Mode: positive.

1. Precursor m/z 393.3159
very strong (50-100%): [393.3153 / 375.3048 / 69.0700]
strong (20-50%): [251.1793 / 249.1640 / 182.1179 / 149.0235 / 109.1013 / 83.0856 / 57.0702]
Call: The ion is C28H41O+. Confidence 0.97. Observed at 451 s.
Assigned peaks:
  393.3153 C28H41O+ precursor
  375.3048 C28H39+ (loss of H2O)
  251.1793 C19H23+
  249.1640 C19H21+
  109.1013 C8H13+
  83.0856 C6H11+
  69.0700 C5H9+
  57.0702 C4H9+

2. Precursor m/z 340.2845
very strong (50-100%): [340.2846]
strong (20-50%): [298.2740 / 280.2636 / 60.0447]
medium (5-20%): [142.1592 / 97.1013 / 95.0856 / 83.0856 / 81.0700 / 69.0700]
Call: Likely formula C20H37NO3 ([M+H]+, ion C20H38NO3+). Class: Fatty Acyls. Confidence 0.80. Observed at 452 s.
Assigned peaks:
  340.2846 C20H38NO3+ precursor
  298.2740 C18H36NO2+ (loss of C2H2O)
  280.2636 C18H34NO+ (loss of C2H4O2)
  142.1592 C9H20N+
  97.1013 C7H13+
  95.0856 C7H11+
  83.0856 C6H11+
  81.0700 C6H9+
  69.0700 C5H9+
  60.0447 C2H6NO+

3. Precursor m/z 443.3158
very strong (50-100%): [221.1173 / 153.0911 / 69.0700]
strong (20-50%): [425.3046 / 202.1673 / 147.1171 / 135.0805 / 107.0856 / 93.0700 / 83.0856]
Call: Best ion formula, uncertain: C28H43O4+. Confidence 0.73. Observed at 453 s.
Assigned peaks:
  425.3046 C28H41O3+ (loss of H2O)
  221.1173 C13H17O3+
  153.0911 C9H13O2+
  147.1171 C11H15+
  135.0805 C9H11O+
  107.0856 C8H11+
  93.0700 C7H9+
  83.0856 C6H11+
  69.0700 C5H9+

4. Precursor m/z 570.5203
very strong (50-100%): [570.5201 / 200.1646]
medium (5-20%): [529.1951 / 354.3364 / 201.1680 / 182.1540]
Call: Not annotated. Observed at 453 s.

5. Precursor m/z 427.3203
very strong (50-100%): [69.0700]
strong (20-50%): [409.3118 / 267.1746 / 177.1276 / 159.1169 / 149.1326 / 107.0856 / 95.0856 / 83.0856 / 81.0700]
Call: Level 3: related to the [M+H]+ ion of Ergosterol peroxide, CC(C)C(C)C=CC(C)C1CCC2C1(C)CCC1C23C=CC2(CC(O)CCC12C)OO3, with -H2 (-2.0157 Da). So [M+H]+ of C28H42O3. The scaffold is a hypothesis. Observed at 454 s.
Assigned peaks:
  409.3118 C28H41O2+ (loss of H2O)
  267.1746 C19H23O+
  159.1169 C12H15+
  149.1326 C11H17+
  107.0856 C8H11+
  95.0856 C7H11+
  83.0856 C6H11+
  81.0700 C6H9+
  69.0700 C5H9+

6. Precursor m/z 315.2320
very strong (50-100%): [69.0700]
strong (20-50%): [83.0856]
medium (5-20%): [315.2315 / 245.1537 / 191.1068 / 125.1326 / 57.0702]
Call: The ion is C21H31O2+. Confidence 1.00. Observed at 455 s.
Assigned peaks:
  315.2315 C21H31O2+ precursor
  245.1537 C16H21O2+ (loss of C5H10)
  191.1068 C12H15O2+
  125.1326 C9H17+
  83.0856 C6H11+
  69.0700 C5H9+
  57.0702 C4H9+

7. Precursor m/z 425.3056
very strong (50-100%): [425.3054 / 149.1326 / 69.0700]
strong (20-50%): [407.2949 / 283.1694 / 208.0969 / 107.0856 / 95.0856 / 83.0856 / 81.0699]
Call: The ion is C28H41O3+. Confidence 0.93. Observed at 455 s.
Assigned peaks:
  425.3054 C28H41O3+ precursor
  407.2949 C28H39O2+ (loss of H2O)
  283.1694 C19H23O2+
  149.1326 C11H17+
  107.0856 C8H11+
  95.0856 C7H11+
  83.0856 C6H11+
  81.0699 C6H9+
  69.0700 C5H9+

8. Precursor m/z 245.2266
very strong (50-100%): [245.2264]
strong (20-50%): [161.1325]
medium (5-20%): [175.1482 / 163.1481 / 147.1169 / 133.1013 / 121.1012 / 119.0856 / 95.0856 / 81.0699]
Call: The ion is C18H29+. Confidence 1.00. Observed at 456 s.
Assigned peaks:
  245.2264 C18H29+ precursor
  175.1482 C13H19+ (loss of C5H10)
  163.1481 C12H19+ (loss of C6H10)
  161.1325 C12H17+ (loss of C6H12)
  147.1169 C11H15+ (loss of C7H14)
  133.1013 C10H13+
  119.0856 C9H11+
  95.0856 C7H11+
  81.0699 C6H9+

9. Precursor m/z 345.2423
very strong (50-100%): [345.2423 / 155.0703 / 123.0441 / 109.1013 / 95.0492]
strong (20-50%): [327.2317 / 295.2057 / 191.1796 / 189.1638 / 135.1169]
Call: The ion is C22H33O3+. Class: Prenol lipids. Confidence 1.00. Observed at 456 s.
Assigned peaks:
  345.2423 C22H33O3+ precursor
  327.2317 C22H31O2+ (loss of H2O)
  295.2057 C21H27O+ (loss of CH6O2)
  191.1796 C14H23+
  189.1638 C14H21+
  155.0703 C8H11O3+
  135.1169 C10H15+
  123.0441 C7H7O2+
  109.1013 C8H13+
  95.0492 C6H7O+

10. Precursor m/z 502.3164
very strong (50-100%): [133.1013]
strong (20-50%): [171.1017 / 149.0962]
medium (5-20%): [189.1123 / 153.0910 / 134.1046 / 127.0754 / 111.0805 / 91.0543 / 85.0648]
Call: Level 3: C29H40O6 | [M+NH4]+ | CCCc1ccc(C2OC(C(O)CO)C3OC(c4ccc(CCC)cc4)OC(CCC)C3O2)cc1 or isomer. Observed at 457 s.
Assigned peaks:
  189.1123 C9H17O4+
  171.1017 C9H15O3+
  153.0910 C9H13O2+
  149.0962 C10H13O+
  133.1013 C10H13+
  91.0543 C7H7+
  85.0648 C5H9O+

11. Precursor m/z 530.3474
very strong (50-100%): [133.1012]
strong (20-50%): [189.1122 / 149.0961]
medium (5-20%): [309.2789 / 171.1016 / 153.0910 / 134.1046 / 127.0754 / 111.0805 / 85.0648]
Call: The ion is C31H48NO6+. Class: Benzene and substituted derivatives. Confidence 0.97. Observed at 457 s.
Assigned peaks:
  309.2789 C20H37O2+
  189.1122 C9H17O4+
  171.1016 C9H15O3+
  153.0910 C9H13O2+
  149.0961 C10H13O+
  133.1012 C10H13+
  127.0754 C7H11O2+
  111.0805 C7H11O+
  85.0648 C5H9O+

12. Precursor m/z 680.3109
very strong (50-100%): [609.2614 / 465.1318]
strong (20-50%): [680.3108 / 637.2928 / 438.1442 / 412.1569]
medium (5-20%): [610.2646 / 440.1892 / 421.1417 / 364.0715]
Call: Not annotated. Observed at 457 s.

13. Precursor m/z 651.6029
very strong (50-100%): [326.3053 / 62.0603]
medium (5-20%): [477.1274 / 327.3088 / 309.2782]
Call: The ion is C40H79N2O4+. Class: Organonitrogen compounds. Confidence 1.00. Observed at 458 s.
Assigned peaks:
  326.3053 C20H40NO2+
  309.2782 C20H37O2+
  62.0603 C2H8NO+

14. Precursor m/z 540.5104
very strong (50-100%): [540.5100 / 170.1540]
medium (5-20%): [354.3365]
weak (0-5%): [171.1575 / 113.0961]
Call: Best ion formula, uncertain: C32H66N3O3+. Confidence 0.61. Observed at 460 s.
Assigned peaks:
  540.5100 C32H66N3O3+ precursor
  354.3365 C22H44NO2+
  170.1540 C10H20NO+
  113.0961 C7H13O+

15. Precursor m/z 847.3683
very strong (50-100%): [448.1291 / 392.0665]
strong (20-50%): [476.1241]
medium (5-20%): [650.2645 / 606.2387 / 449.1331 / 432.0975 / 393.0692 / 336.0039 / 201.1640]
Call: Not annotated. Observed at 461 s.

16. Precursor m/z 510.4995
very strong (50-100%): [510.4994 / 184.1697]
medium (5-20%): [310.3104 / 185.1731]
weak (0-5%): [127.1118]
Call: Likely formula C31H63N3O2 ([M+H]+, ion C31H64N3O2+). Class: Fatty Acyls. Confidence 0.98. Observed at 461 s.
Assigned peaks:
  510.4994 C31H64N3O2+ precursor
  310.3104 C20H40NO+
  184.1697 C11H22NO+
  127.1118 C8H15O+
Candidates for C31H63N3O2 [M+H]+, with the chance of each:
  CCCCCCCCCCCCCCCC(=O)NCCCCNCCCNC(=O)CCCCCCC (in silico) 0.20
  other 0.80

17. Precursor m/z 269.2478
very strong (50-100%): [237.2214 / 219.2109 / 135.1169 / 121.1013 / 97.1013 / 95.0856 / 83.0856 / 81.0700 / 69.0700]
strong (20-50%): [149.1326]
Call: The ion is C17H33O2+. Class: Fatty Acyls. Confidence 1.00. Observed at 463 s.
Assigned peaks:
  237.2214 C16H29O+ (loss of CH4O)
  219.2109 C16H27+ (loss of CH6O2)
  135.1169 C10H15+
  97.1013 C7H13+
  95.0856 C7H11+
  83.0856 C6H11+
  81.0700 C6H9+
  69.0700 C5H9+
Candidates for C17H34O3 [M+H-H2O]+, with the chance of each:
  methyl 7-hydroxyhexadecanoate, CCCCCCCCCC(O)CCCCCC(=O)OC 0.07
  methyl 10-hydroxyhexadecanoate, CCCCCCC(O)CCCCCCCCC(=O)OC 0.07
  methyl 8-hydroxyhexadecanoate, CCCCCCCCC(O)CCCCCCC(=O)OC 0.06
  methyl 6-hydroxyhexadecanoate, CCCCCCCCCCC(O)CCCCC(=O)OC 0.05
  methyl 9-hydroxyhexadecanoate, CCCCCCCC(O)CCCCCCCC(=O)OC 0.03
  other 0.72

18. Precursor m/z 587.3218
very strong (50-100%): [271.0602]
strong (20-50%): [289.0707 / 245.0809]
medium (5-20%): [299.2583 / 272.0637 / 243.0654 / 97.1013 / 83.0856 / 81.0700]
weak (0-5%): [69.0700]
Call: The ion is C33H47O9+. Confidence 0.92. Observed at 463 s.
Assigned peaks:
  299.2583 C18H35O3+
  289.0707 C15H13O6+
  271.0602 C15H11O5+
  245.0809 C14H13O4+
  243.0654 C14H11O4+
  97.1013 C7H13+
  83.0856 C6H11+
  81.0700 C6H9+
  69.0700 C5H9+

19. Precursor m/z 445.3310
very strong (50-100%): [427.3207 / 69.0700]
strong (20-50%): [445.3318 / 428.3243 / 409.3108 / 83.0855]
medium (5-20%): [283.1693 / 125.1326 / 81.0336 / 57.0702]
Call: The ion is C28H45O4+. Confidence 1.00. Observed at 463 s.
Assigned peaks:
  445.3318 C28H45O4+ precursor
  427.3207 C28H43O3+ (loss of H2O)
  409.3108 C28H41O2+ (loss of 2 H2O)
  125.1326 C9H17+
  83.0855 C6H11+
  81.0336 C5H5O+
  69.0700 C5H9+
  57.0702 C4H9+

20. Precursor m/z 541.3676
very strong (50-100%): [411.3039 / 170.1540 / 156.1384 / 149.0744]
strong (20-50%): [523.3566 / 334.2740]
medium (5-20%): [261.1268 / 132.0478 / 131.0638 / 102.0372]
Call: Likely formula C29H52N2O5S ([M+H]+, ion C29H53N2O5S+). Class: Fatty Acyls. Confidence 0.92. Observed at 464 s.
Assigned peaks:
  523.3566 C29H51N2O4S+ (loss of H2O)
  411.3039 C23H43N2O2S+
  334.2740 C21H36NO2+
  170.1540 C10H20NO+
  156.1384 C9H18NO+
  149.0744 C5H13N2OS+
  132.0478 C5H10NOS+
  131.0638 C5H11N2S+
  102.0372 C4H8NS+
Candidates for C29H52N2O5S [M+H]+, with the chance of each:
  CCCCCC=CCC=CCCCCCCCC(=O)SCCNC(=O)CCNC(=O)C(O)C(C)(C)CO (in silico) 0.21
  other 0.79

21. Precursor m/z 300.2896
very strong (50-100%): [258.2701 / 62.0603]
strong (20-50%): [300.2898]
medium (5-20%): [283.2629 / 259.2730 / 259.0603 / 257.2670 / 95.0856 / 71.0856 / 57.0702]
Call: Lipid: NAE 16:0 (C18H37NO2, [M+H]+). Observed at 465 s.
Assigned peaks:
  300.2898 C18H38NO2+ precursor
  283.2629 C18H35O2+ (loss of NH3)
  95.0856 C7H11+
  71.0856 C5H11+
  62.0603 C2H8NO+
  57.0702 C4H9+

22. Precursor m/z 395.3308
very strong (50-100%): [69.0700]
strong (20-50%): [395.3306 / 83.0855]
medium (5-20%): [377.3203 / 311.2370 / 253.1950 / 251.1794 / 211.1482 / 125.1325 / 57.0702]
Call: The ion is C28H43O+. Class: Steroids and steroid derivatives. Confidence 1.00. Observed at 466 s.
Assigned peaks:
  395.3306 C28H43O+ precursor
  377.3203 C28H41+ (loss of H2O)
  311.2370 C22H31O+ (loss of C6H12)
  253.1950 C19H25+
  251.1794 C19H23+
  211.1482 C16H19+
  125.1325 C9H17+
  83.0855 C6H11+
  69.0700 C5H9+
  57.0702 C4H9+

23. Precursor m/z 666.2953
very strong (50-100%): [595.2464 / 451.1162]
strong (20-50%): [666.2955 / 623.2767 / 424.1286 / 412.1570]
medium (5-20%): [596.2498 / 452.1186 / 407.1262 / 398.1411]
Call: No confident match or formula. Observed at 467 s.

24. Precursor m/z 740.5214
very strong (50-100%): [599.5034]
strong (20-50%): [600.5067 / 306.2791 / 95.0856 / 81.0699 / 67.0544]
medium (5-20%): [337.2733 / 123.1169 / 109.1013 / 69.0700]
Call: Level 3: PE 36:4 | C41H74NO8P | [M+H]+. Observed at 468 s.
Assigned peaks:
  599.5034 C39H67O4+
  337.2733 C21H37O3+
  306.2791 C20H36NO+
  123.1169 C9H15+
  109.1013 C8H13+
  95.0856 C7H11+
  81.0699 C6H9+
  69.0700 C5H9+
  67.0544 C5H7+

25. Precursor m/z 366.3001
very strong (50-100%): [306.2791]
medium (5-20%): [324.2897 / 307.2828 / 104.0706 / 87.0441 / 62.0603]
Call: Likely formula C22H39NO3 ([M+H]+, ion C22H40NO3+). Class: Fatty Acyls. Confidence 0.84. Observed at 468 s.
Assigned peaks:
  324.2897 C20H38NO2+ (loss of C2H2O)
  306.2791 C20H36NO+ (loss of C2H4O2)
  104.0706 C4H10NO2+
  87.0441 C4H7O2+
  62.0603 C2H8NO+
Candidates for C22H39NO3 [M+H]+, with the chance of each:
  CCCCCC=CCC=CCCCCCCCC(=O)NCCOC(C)=O (in silico) 0.22
  other 0.78

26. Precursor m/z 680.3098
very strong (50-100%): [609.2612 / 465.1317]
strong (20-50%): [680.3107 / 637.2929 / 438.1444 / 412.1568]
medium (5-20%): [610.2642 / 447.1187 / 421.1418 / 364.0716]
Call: Unassigned. Observed at 468 s.

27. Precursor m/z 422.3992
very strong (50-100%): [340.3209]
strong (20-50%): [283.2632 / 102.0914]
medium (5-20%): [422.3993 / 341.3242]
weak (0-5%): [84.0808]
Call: The ion is C27H52NO2+. Confidence 0.96. Observed at 471 s.
Assigned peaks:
  422.3993 C27H52NO2+ precursor
  340.3209 C21H42NO2+ (loss of C6H10)
  283.2632 C18H35O2+
  102.0914 C5H12NO+
  84.0808 C5H10N+

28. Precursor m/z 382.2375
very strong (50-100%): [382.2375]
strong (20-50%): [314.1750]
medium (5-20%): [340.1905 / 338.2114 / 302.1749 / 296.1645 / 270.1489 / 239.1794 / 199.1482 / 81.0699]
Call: The ion is C24H32NO3+. Confidence 1.00. Observed at 473 s.
Assigned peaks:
  382.2375 C24H32NO3+ precursor
  340.1905 C21H26NO3+ (loss of C3H6)
  338.2114 C22H28NO2+ (loss of C2H4O)
  314.1750 C19H24NO3+ (loss of C5H8)
  302.1749 C18H24NO3+ (loss of C6H8)
  296.1645 C19H22NO2+ (loss of C5H10O)
  270.1489 C17H20NO2+
  239.1794 C18H23+
  199.1482 C15H19+
  81.0699 C6H9+

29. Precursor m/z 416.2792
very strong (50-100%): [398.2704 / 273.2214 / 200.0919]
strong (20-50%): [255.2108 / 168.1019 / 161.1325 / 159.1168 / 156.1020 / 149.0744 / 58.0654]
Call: Likely formula C25H37NO4 ([M+H]+, ion C25H38NO4+). Confidence 0.95. Observed at 475 s.
Assigned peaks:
  398.2704 C25H36NO3+ (loss of H2O)
  273.2214 C19H29O+
  255.2108 C19H27+
  200.0919 C9H14NO4+
  168.1019 C9H14NO2+
  161.1325 C12H17+
  159.1168 C12H15+
  156.1020 C8H14NO2+
  58.0654 C3H8N+
Candidates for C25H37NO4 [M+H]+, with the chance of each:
  CC1CC(C)C2C(C=CC(C3(C)OC3C)C2C(=O)C2=C(O)C(C(C)C)N(C)C2=O)C1 0.20
  other 0.80

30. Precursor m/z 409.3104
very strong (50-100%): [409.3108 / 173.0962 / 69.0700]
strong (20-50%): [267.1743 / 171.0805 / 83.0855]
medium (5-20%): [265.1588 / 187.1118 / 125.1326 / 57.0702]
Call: Best ion formula, uncertain: C28H41O2+. Confidence 0.59. Observed at 475 s.
Assigned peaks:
  409.3108 C28H41O2+ precursor
  267.1743 C19H23O+
  265.1588 C19H21O+
  187.1118 C13H15O+
  173.0962 C12H13O+
  171.0805 C12H11O+
  125.1326 C9H17+
  83.0855 C6H11+
  69.0700 C5H9+
  57.0702 C4H9+

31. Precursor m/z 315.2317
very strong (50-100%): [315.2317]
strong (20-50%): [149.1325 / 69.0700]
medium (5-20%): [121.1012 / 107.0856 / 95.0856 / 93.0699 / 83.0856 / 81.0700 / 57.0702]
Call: The ion is C21H31O2+. Confidence 1.00. Observed at 476 s.
Assigned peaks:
  315.2317 C21H31O2+ precursor
  149.1325 C11H17+
  107.0856 C8H11+
  95.0856 C7H11+
  93.0699 C7H9+
  83.0856 C6H11+
  81.0700 C6H9+
  69.0700 C5H9+
  57.0702 C4H9+

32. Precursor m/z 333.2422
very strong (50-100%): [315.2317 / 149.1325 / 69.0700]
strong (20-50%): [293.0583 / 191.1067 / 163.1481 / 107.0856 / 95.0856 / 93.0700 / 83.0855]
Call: The ion is C21H33O3+. Confidence 1.00. Observed at 476 s.
Assigned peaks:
  315.2317 C21H31O2+ (loss of H2O)
  191.1067 C12H15O2+
  163.1481 C12H19+
  149.1325 C11H17+
  107.0856 C8H11+
  95.0856 C7H11+
  93.0700 C7H9+
  83.0855 C6H11+
  69.0700 C5H9+

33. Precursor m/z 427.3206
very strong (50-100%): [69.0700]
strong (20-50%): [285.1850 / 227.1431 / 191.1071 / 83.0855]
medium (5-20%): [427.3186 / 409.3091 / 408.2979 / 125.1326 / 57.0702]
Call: The ion is C28H43O3+. Confidence 1.00. Observed at 477 s.
Assigned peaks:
  427.3186 C28H43O3+ precursor
  409.3091 C28H41O2+ (loss of H2O)
  285.1850 C19H25O2+
  227.1431 C16H19O+
  191.1071 C12H15O2+
  125.1326 C9H17+
  83.0855 C6H11+
  69.0700 C5H9+
  57.0702 C4H9+

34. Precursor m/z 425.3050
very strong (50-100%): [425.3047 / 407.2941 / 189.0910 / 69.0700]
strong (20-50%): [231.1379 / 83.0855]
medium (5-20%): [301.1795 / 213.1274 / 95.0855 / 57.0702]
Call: The ion is C28H41O3+. Confidence 1.00. Observed at 477 s.
Assigned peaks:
  425.3047 C28H41O3+ precursor
  407.2941 C28H39O2+ (loss of H2O)
  301.1795 C19H25O3+
  231.1379 C15H19O2+
  213.1274 C15H17O+
  189.0910 C12H13O2+
  95.0855 C7H11+
  83.0855 C6H11+
  69.0700 C5H9+
  57.0702 C4H9+

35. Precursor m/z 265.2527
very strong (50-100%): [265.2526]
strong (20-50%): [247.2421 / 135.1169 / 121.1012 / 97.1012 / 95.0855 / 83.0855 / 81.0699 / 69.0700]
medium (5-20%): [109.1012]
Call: The ion is C18H33O+. Confidence 1.00. Observed at 478 s.
Assigned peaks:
  265.2526 C18H33O+ precursor
  247.2421 C18H31+ (loss of H2O)
  135.1169 C10H15+
  109.1012 C8H13+
  97.1012 C7H13+
  95.0855 C7H11+
  83.0855 C6H11+
  81.0699 C6H9+
  69.0700 C5H9+

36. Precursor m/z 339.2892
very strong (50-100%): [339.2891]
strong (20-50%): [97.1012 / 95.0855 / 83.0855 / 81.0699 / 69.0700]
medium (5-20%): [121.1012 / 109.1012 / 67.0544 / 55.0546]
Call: The ion is C21H39O3+. Class: Glycerolipids. Confidence 1.00. Observed at 478 s.
Assigned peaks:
  339.2891 C21H39O3+ precursor
  109.1012 C8H13+
  97.1012 C7H13+
  95.0855 C7H11+
  83.0855 C6H11+
  81.0699 C6H9+
  69.0700 C5H9+
  67.0544 C5H7+
  55.0546 C4H7+

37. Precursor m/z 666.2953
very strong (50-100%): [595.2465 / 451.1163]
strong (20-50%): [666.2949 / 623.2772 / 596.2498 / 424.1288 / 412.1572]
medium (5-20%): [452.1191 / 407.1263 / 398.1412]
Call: Unknown. Observed at 478 s.

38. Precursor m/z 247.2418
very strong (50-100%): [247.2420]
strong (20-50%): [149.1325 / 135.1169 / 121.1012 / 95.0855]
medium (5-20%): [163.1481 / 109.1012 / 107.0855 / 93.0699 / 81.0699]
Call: The ion is C18H31+. Confidence 1.00. Observed at 478 s.
Assigned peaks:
  247.2420 C18H31+ precursor
  163.1481 C12H19+ (loss of C6H12)
  149.1325 C11H17+ (loss of C7H14)
  135.1169 C10H15+
  109.1012 C8H13+
  107.0855 C8H11+
  95.0855 C7H11+
  93.0699 C7H9+
  81.0699 C6H9+

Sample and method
Organism or sample type: Alternaria
Instrument: Q Exactive
Time: 3 weeks
Method: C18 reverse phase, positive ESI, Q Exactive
Extract: ethyl acetate
Material: fungal culture extract
Study: Chemical and Genetic Fungal Diversity
